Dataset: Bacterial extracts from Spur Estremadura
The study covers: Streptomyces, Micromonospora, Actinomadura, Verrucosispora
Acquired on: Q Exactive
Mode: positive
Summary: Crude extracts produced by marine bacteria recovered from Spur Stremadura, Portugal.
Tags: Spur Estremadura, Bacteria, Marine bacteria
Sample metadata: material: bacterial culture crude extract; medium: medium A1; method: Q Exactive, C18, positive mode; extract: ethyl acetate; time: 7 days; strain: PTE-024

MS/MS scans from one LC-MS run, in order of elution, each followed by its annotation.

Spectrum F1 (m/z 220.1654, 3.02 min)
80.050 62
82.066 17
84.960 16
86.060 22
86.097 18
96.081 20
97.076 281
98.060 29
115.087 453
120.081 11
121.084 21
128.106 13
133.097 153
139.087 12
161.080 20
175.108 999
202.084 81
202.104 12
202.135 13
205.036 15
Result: The ion is C9H22N3O3+.

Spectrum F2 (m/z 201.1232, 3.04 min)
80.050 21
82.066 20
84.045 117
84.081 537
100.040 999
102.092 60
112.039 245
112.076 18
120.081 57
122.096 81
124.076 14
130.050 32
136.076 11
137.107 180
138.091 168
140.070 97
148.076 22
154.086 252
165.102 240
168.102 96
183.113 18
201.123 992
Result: The ion is C9H17N2O3+.

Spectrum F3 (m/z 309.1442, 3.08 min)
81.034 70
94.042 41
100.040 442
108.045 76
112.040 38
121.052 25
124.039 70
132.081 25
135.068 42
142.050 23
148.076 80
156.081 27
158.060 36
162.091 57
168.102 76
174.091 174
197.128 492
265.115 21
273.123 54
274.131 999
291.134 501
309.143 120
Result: Tentative composition C15H21N2O5+.
